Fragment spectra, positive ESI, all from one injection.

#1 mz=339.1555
[130.0862, 100](C6H12NO2+) [194.0813, 51](C10H12NO3+) [148.0757, 44](C9H10NO+) [84.0808, 33](C5H10N+) [136.0749, 10] [135.0682, 8] [195.0821, 7] [121.0646, 6](C8H9O+) [119.0502, 5](C8H7O+) [120.0808, 5](C8H10N+) [110.0714, 5] [195.1125, 4](C10H15N2O2+) [131.0921, 3] [86.0964, 3] [123.0445, 3] [160.0755, 3] [126.0574, 3] [130.0510, 3]
ID: Likely formula C16H22N2O6 ([M+H]+, ion C16H23N2O6+). Likely class: Carboxylic acids and derivatives. (p = 0.93). Observed at 48 s.

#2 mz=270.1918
[211.1441, 100](C11H19N2O2+) [183.1490, 63](C10H19N2O+) [98.0609, 28](C5H8NO+) [270.1939, 22](precursor) [84.0817, 14](C5H10N+) [212.1477, 13] [110.0708, 9](C5H8N3+) [86.0974, 9](C5H12N+) [138.1291, 8](C9H16N+) [120.0821, 8](C8H10N+) [129.1028, 8](C6H13N2O+) [166.1227, 8](C10H16NO+) [141.1014, 7] [182.1647, 6](C10H20N3+) [184.1503, 6] [146.0625, 5] [105.0696, 5](C8H9+) [175.9991, 5]
ID: Likely formula C12H23N5O2 ([M+H]+, ion C12H24N5O2+). Likely class: Carboxylic acids and derivatives. (p = 0.94). Observed at 55 s.
Structure candidates for C12H23N5O2 [M+H]+, most likely first: cyclo(L-Leu-Arg), CC(C)CC1NC(=O)C(CCCNC(=N)N)NC1=O (0.49); CCC(C)C1NC(=O)C(CCCNC(=N)N)NC1=O (in silico) (0.08); other (0.43)

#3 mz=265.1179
[132.0807, 100](C9H10N+) [120.0809, 31](C8H10N+) [105.0700, 13](C8H9+) [133.0837, 8] [130.0653, 8](C9H8N+) [178.0863, 6](C10H12NO2+) [150.0920, 4](C9H12NO+) [162.0918, 4](C10H12NO+) [103.0547, 4] [117.0577, 3] [84.0816, 3] [166.0851, 3] [131.0490, 3] [144.0818, 2] [93.0693, 2] [107.0487, 2] [91.0552, 2] [179.0885, 2]
ID: Likely formula C13H16N2O4 ([M+H]+, ion C13H17N2O4+). Likely class: Carboxylic acids and derivatives. (p = 0.95). Observed at 58 s.

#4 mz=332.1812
[187.1079, 100](C8H15N2O3+) [175.0870, 45](C10H11N2O+) [157.0621, 41](C6H9N2O3+) [86.0973, 40](C5H12N+) [142.0859, 39](C7H12NO2+) [127.0854, 27] [130.0639, 25] [128.1073, 22](C7H14NO+) [159.0923, 22](C10H11N2+) [158.0596, 21](C10H8NO+) [169.0958, 20] [221.0936, 19](C11H13N2O3+) [102.0547, 19](C4H8NO2+) [170.0812, 14](C8H12NO3+) [173.0914, 12](C7H13N2O3+) [120.0819, 12](C8H10N+) [132.1026, 12](C6H14NO2+) [144.0817, 12](C10H10N+)
ID: Likely formula C14H25N3O6 ([M+H]+, ion C14H26N3O6+). (p = 0.94). Observed at 63 s.

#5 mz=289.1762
[144.1020, 100](C7H14NO2+) [98.0970, 23](C6H12N+) [145.1052, 10] [120.0808, 9](C8H10N+) [148.0757, 7](C9H10NO+) [132.0646, 4] [86.0971, 3] [86.0596, 3] [84.0820, 3] [116.0682, 3] [70.0656, 2] [130.0844, 2] [194.0773, 2] [69.0695, 2] [110.0685, 2] [163.0391, 2] [76.0416, 2] [103.0544, 2]
ID: Likely formula C13H24N2O5 ([M+H]+, ion C13H25N2O5+). Likely class: Carboxylic acids and derivatives. (p = 0.91). Observed at 67 s.
Structure candidates for C13H24N2O5 [M+H]+, most likely first: CCC(C)C(NCC(=O)O)C(=O)NC(C(=O)O)C(C)C (in silico) (0.06); CCC(C)C(NCC(=O)NC(C(=O)O)C(C)C)C(=O)O (in silico) (0.04); other (0.90)

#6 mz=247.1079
[156.0809, 100](C11H10N+) [129.0697, 35](C10H9+) [130.0662, 16](C9H8N+) [144.0808, 16](C10H10N+) [146.0595, 15](C9H8NO+) [132.0804, 14] [170.0600, 14](C11H8NO+) [157.0838, 11] [184.0768, 9](C12H10NO+) [174.0911, 9] [118.0658, 7](C8H8N+) [155.0720, 7] [188.0701, 7](C11H10NO2+) [131.0721, 6] [160.0768, 6](C10H10NO+) [143.0728, 6] [168.0800, 6](C12H10N+) [128.0624, 6]
ID: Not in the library, but it fragments like a known compound (COC(=O)C1(C)NCCc2c1[nH]c1ccccc21) offset by +1.9793 = +O -CH2. So [M+H]+ of C13H14N2O3. The scaffold is a hypothesis. Observed at 85 s.

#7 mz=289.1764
[130.0862, 100](C6H12NO2+) [84.0813, 35](C5H10N+) [144.1034, 16](C7H14NO2+) [144.1386, 11](C8H18NO+) [86.0960, 5](C5H12N+) [131.0879, 4] [126.1293, 3] [110.0723, 3] [226.1314, 3] [85.0839, 3] [144.0675, 3] [197.0750, 3] [102.0920, 3] [98.0959, 2] [259.1049, 2] [124.0379, 2] [110.9761, 2] [116.0727, 2]
ID: Likely formula C13H24N2O5 ([M+H]+, ion C13H25N2O5+). Likely class: Carboxylic acids and derivatives. (p = 0.96). Observed at 111 s.

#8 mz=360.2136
[215.1383, 100](C10H19N2O3+) [86.0965, 54](C5H12N+) [197.1273, 49] [102.0560, 24](C4H8NO2+) [129.0689, 21] [170.1182, 18](C9H16NO2+) [183.1130, 16](C9H15N2O2+) [81.0342, 15](C5H5O+) [152.1072, 15](C9H14NO+) [118.0881, 14] [182.1290, 13](C9H16N3O+) [84.0813, 12](C5H10N+) [198.1318, 12] [204.1594, 11](C10H22NO3+) [170.0613, 11](C11H8NO+) [158.0565, 11](C5H8N3O3+) [116.0726, 11] [199.1100, 10]
ID: Likely formula C16H29N3O6 ([M+H]+, ion C16H30N3O6+). (p = 0.95). Observed at 133 s.

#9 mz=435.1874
[178.0859, 100](C10H12NO2+) [233.0920, 46](C12H13N2O3+) [196.0611, 43](C9H10NO4+) [130.0862, 25](C6H12NO2+) [132.0815, 24](C9H10N+) [178.1219, 21] [194.0835, 20](C13H10N2+•) [176.1072, 16](C11H14NO+) [179.0889, 15] [213.0855, 11] [116.0709, 10](C5H10NO2+) [136.0749, 9] [70.0664, 9](C4H8N+) [205.0979, 9](C11H13N2O2+) [274.1077, 9](C15H16NO4+) [195.0781, 8](C9H11N2O3+) [84.0810, 8](C5H10N+) [129.1019, 8](C6H13N2O+)
ID: Likely formula C20H26N4O7 ([M+H]+, ion C20H27N4O7+). Likely class: Carboxylic acids and derivatives. (p = 0.96). Observed at 167 s.
Structure candidates for C20H26N4O7 [M+H]+, most likely first: NC(=O)CC(NC(=O)C(Cc1ccccc1)NCC(=O)O)C(=O)N1CCCC1C(=O)O (in silico) (0.20); other (0.80)

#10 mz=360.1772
[128.1075, 100](C7H14NO+) [86.0969, 29](C5H12N+) [215.1381, 22](C10H19N2O3+) [84.0809, 18](C5H10N+) [197.1288, 15](C10H17N2O2+) [186.0913, 15](C12H12NO+) [102.0550, 13](C4H8NO2+) [130.0506, 13](C5H8NO3+) [187.0707, 9](C7H11N2O4+) [116.0719, 7](C5H10NO2+) [129.1068, 7] [158.0962, 6](C11H12N+) [84.0445, 6](C4H6NO+) [188.0712, 5](C11H10NO2+) [231.1688, 5] [170.1173, 5](C9H16NO2+) [110.0714, 5](C5H8N3+) [247.0910, 5]
ID: Likely formula C15H25N3O7 ([M+H]+, ion C15H26N3O7+). (p = 0.93). Observed at 168 s.

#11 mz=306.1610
[156.0770, 100](C6H10N3O2+) [110.0714, 69](C5H8N3+) [86.0963, 35](C5H12N+) [201.1261, 28](C12H15N3+•) [141.1023, 23](C7H13N2O+) [156.1018, 18](C8H14NO2+) [84.0820, 17](C5H10N+) [183.1136, 17](C9H15N2O2+) [144.1019, 11](C7H14NO2+) [145.1054, 10] [155.1191, 10](C8H15N2O+) [116.0715, 9](C5H10NO2+) [184.0968, 9] [200.1424, 9](C14H18N+) [96.0804, 9](C6H10N+) [157.0800, 8] [110.0238, 8](C5H4NO2+) [166.0869, 8](C9H12NO2+)
ID: Ion C16H21FN3O2+; neutral C16H20FN3O2, RDBE 8; structure open. Observed at 170 s.

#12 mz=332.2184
[173.1285, 100](C8H17N2O2+) [127.1231, 22](C7H15N2+) [110.0964, 21](C7H12N+) [112.1117, 13](C7H14N+) [144.1015, 10](C7H14NO2+) [86.0960, 7](C5H12N+) [84.0819, 7](C5H10N+) [174.1314, 5] [156.1012, 5](C8H14NO2+) [98.0971, 4] [332.2223, 3](precursor) [129.1037, 3] [172.1342, 3] [130.0866, 3] [96.0807, 2] [110.0724, 2] [132.0816, 2] [155.1187, 2]
ID: Likely formula C15H29N3O5 ([M+H]+, ion C15H30N3O5+). Likely class: Carboxylic acids and derivatives. (p = 0.92). Observed at 175 s.

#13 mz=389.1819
[196.0605, 100](C9H10NO4+) [120.0805, 34](C8H10N+) [132.0805, 32](C9H10N+) [389.1788, 23](precursor) [110.0717, 16](C5H8N3+) [116.0710, 15](C5H10NO2+) [144.1012, 14] [99.0550, 13](C4H7N2O+) [197.0924, 12](C9H13N2O3+) [130.0645, 11](C9H8N+) [218.1289, 9](C12H16N3O+) [197.0641, 9] [171.0753, 9] [239.1160, 8] [257.1260, 7](C10H17N4O4+) [225.0877, 7](C10H13N2O4+) [187.0869, 7](C11H11N2O+) [183.0784, 6]
ID: Likely formula C19H24N4O5 ([M+H]+, ion C19H25N4O5+). (p = 0.92). Observed at 180 s.

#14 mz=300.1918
[229.1544, 100](C11H21N2O3+) [159.0918, 73](C10H11N2+) [144.1383, 64](C8H18NO+) [70.0657, 47](C4H8N+) [132.0812, 24](C9H10N+) [141.1020, 24](C7H13N2O+) [130.0636, 18] [84.0812, 16](C5H10N+) [126.1274, 15](C8H16N+) [169.0985, 15](C8H13N2O2+) [170.0613, 13] [230.1581, 10] [116.0714, 9](C5H10NO2+) [144.1022, 8](C7H14NO2+) [183.1499, 8](C10H19N2O+) [114.0557, 8](C5H8NO2+) [128.0740, 6] [219.1133, 6](C12H15N2O2+)
ID: Likely formula C14H25N3O4 ([M+H]+, ion C14H26N3O4+). (p = 0.95). Observed at 196 s.
Structure candidates for C14H25N3O4 [M+H]+, most likely first: Ala-Pro-Ile, CCC(C)C(NC(=O)C1CCCN1C(=O)C(C)N)C(=O)O (0.10); Ala-Pro-Leu, CC(C)CC(NC(=O)C1CCCN1C(=O)C(C)N)C(=O)O (0.06); other (0.84)

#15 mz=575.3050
[173.1293, 100](C8H17N2O2+) [201.1239, 67](C9H17N2O3+) [262.1053, 48](C9H16N3O6+) [147.0775, 41](C5H11N2O3+) [116.0716, 29](C5H10NO2+) [130.0502, 27](C5H8NO3+) [86.0970, 21](C5H12N+) [84.0823, 17] [229.1177, 17] [245.0767, 17](C9H13N2O6+) [129.1033, 17](C6H13N2O+) [245.1141, 14] [156.0785, 14] [244.0974, 14](C14H14NO3+) [185.0559, 13](C7H9N2O4+) [215.1392, 13](C10H19N2O3+) [175.1189, 12](C6H15N4O2+) [130.0867, 11](C6H12NO2+)
ID: Likely formula C24H42N6O10 ([M+H]+, ion C24H43N6O10+). Likely class: Carboxylic acids and derivatives. (p = 0.93). Observed at 201 s.

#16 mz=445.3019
[199.1804, 100](C11H23N2O+) [86.0972, 65](C5H12N+) [227.1754, 44](C12H23N2O2+) [219.1333, 25](C9H19N2O4+) [265.1438, 23] [185.1653, 14](C10H21N2O+) [200.1838, 13] [72.0813, 11](C4H10N+) [229.1566, 10](C11H21N2O3+) [84.0808, 10](C5H10N+) [193.0865, 9](C11H13O3+) [201.1241, 9](C9H17N2O3+) [116.0704, 9](C5H10NO2+) [187.1106, 8] [215.1395, 8](C10H19N2O3+) [129.1020, 8](C6H13N2O+) [110.0714, 8](C5H8N3+) [130.0857, 7](C6H12NO2+)
ID: Likely formula C21H40N4O6 ([M+H]+, ion C21H41N4O6+). (p = 0.95). Observed at 204 s.

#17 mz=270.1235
[270.1237, 100](precursor) [136.0758, 38](C8H10NO+) [147.0549, 13](C8H7N2O+) [108.0814, 6](C7H10N+) [135.0554, 6](C7H7N2O+) [255.0990, 6](C14H13N3O2+•) [137.0812, 5] [154.0859, 4](C8H12NO2+) [124.0753, 4](C7H10NO+) [148.0605, 4] [187.0862, 4](C11H11N2O+) [175.0501, 3](C9H7N2O2+) [176.0452, 3](C8H6N3O2+) [84.0802, 2](C5H10N+) [138.0902, 2] [254.0926, 2](C14H12N3O2+) [172.0627, 2] [242.1305, 2](C14H16N3O+)
ID: Likely formula C15H15N3O2 ([M+H]+, ion C15H16N3O2+). Likely class: Benzimidazoles. (p = 0.97). Observed at 205 s.
Structure candidates for C15H15N3O2 [M+H]+, most likely first: Cc1c[nH]c(Cc2nc3ccc(O)cc3[nH]2)c(C)c1=O (in silico) (0.19); other (0.81)

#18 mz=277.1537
[132.0804, 100](C9H10N+) [72.0812, 19](C4H10N+) [178.0859, 15](C10H12NO2+) [120.0803, 12](C8H10N+) [130.0649, 11](C9H8N+) [133.0836, 8] [105.0696, 7](C8H9+) [150.0899, 5] [84.0816, 4](C5H10N+) [117.0577, 4] [103.0530, 2] [86.0971, 2] [115.0537, 1](C9H7+) [179.0883, 1] [131.0665, 1] [91.0547, 1](C7H7+) [110.0716, 1] [73.0851, 1]
ID: Level 3: related to the [M+H]+ ion of Valylphenylalanine, CC(C)C(N)C(=O)NC(Cc1ccccc1)C(=O)O, with +C (+12.0000 Da). Formula C15H20N2O3, [M+H]+. The link is tentative. Observed at 215 s.

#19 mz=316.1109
[168.0473, 100](C8H10NOS+) [149.0705, 58](C8H9N2O+) [136.0753, 57](C8H10NO+) [137.0832, 35](C8H11NO+•) [156.1376, 25] [120.0806, 19] [283.1306, 16](C16H17N3O2+•) [316.1104, 12](precursor) [154.0851, 12] [108.0801, 8](C7H10N+) [134.0493, 7] [169.0489, 7] [150.0740, 6] [268.1072, 6](C15H14N3O2+) [181.0421, 6] [84.0815, 6] [121.0829, 5] [158.1534, 5]
ID: Level 3: C16H17N3O2S | [M+H]+ | Omeprazole 4-desmethylthioether or isomer | COc1ccc2[nH]c(SCc3ncc(C)c(O)c3C)nc2c1. (Benzimidazoles). Observed at 221 s.

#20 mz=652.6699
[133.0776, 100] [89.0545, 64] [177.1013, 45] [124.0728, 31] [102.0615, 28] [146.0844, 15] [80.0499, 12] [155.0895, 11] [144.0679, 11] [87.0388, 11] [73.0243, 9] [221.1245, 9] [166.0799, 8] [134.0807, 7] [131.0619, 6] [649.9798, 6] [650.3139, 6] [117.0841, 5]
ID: Not annotated. Observed at 302 s.

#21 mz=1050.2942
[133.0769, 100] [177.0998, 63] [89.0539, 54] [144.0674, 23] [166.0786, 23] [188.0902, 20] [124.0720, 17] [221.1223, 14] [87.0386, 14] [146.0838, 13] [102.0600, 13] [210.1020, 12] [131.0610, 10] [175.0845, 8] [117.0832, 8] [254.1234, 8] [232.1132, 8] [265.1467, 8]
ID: Not annotated. Observed at 334 s.

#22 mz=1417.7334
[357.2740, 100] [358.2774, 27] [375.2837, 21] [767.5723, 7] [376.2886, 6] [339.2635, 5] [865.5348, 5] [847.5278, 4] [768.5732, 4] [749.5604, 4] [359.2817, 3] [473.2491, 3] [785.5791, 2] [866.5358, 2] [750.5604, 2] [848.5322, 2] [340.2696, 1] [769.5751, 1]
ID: Not annotated. Observed at 338 s.

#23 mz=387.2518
[323.2362, 100](C23H31O+) [109.0642, 93](C7H9O+) [97.0642, 68](C6H9O+) [351.2305, 58](C24H31O2+) [123.0807, 56](C8H11O+) [369.2394, 48] [199.1485, 44](C15H19+) [145.1011, 44](C11H13+) [121.0639, 42] [147.0794, 32] [333.2196, 31] [227.1807, 27](C17H23+) [173.0953, 27](C12H13O+) [163.1119, 26](C11H15O+) [255.1750, 26](C18H23O+) [209.1323, 25](C16H17+) [227.1441, 23](C16H19O+) [159.1168, 23](C12H15+)
ID: Likely formula C24H34O4 ([M+H]+, ion C24H35O4+). Likely class: Steroids and steroid derivatives. (p = 0.92). Observed at 347 s.
Structure candidates for C24H34O4 [M+H]+, most likely first: 3,12-Dioxochol-4-en-24-oic Acid, CC(CCC(=O)O)C1CCC2C3CCC4=CC(=O)CCC4(C)C3CC(=O)C12C (0.39); other (0.61)

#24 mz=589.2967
[180.1011, 100] [303.1690, 41] [343.1634, 21](C14H23N4O6+) [301.1536, 21] [344.1712, 12](C14H24N4O6+•) [468.2473, 11](C26H34N3O5+) [181.1041, 7] [124.0763, 5](C7H10NO+) [304.1726, 5] [133.0854, 4] [466.2299, 4] [302.1564, 4] [164.0703, 3] [89.0595, 2] [166.0862, 2] [177.1098, 2] [345.1738, 2] [122.0593, 2]
ID: Likely formula C33H40N4O6 ([M+H]+, ion C33H41N4O6+). Likely class: Tetrapyrroles and derivatives. (p = 0.99). Observed at 349 s.
Structure candidates for C33H40N4O6 [M+H]+, most likely first: C=CC1=C(C)C(Cc2[nH]c(Cc3[nH]c(CC4NC(=O)C(C)=C4C=C)c(C)c3CCC(=O)O)c(CCC(=O)O)c2C)NC1=O (0.40); C=CC1=C(C)C(Cc2[nH]c(Cc3[nH]c(CC4NC(=O)C(C=C)=C4C)c(C)c3CCC(=O)O)c(CCC(=O)O)c2C)NC1=O (in silico) (0.03); other (0.57)

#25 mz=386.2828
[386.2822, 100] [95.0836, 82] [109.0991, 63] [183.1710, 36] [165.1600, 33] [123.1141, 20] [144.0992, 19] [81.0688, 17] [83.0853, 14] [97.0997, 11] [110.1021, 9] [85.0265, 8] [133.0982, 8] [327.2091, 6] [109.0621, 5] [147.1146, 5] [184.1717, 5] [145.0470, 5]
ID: No annotation. Observed at 353 s.

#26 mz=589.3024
[301.1571, 100](C17H21N2O3+) [180.1030, 47](C10H14NO2+) [299.1404, 43](C17H19N2O3+) [466.2383, 18] [303.1714, 18](C17H23N2O3+) [302.1613, 17] [300.1465, 9] [123.0433, 8] [255.1218, 6] [181.0861, 6](C10H13O3+) [197.0821, 6] [209.0799, 6] [237.1118, 5](C13H17O4+) [464.2184, 5](C26H30N3O5+) [467.2427, 5] [195.1006, 5] [211.0910, 5] [137.0583, 5]
ID: Likely formula C33H40N4O6 ([M+H]+, ion C33H41N4O6+). Likely class: Tetrapyrroles and derivatives. (p = 0.95). Observed at 424 s.
Structure candidates for C33H40N4O6 [M+H]+, most likely first: C=CC1=C(C)C(Cc2[nH]c(Cc3[nH]c(CC4NC(=O)C(C)=C4C=C)c(C)c3CCC(=O)O)c(CCC(=O)O)c2C)NC1=O (0.30); other (0.70)

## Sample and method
Sample origin: Homo sapiens
MS platform: maXis
Preparation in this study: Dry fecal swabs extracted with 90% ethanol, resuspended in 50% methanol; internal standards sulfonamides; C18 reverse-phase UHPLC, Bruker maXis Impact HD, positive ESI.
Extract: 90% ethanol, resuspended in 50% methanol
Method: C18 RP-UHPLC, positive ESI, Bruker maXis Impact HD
Material: feces (swab extract)
Dataset: feeding study
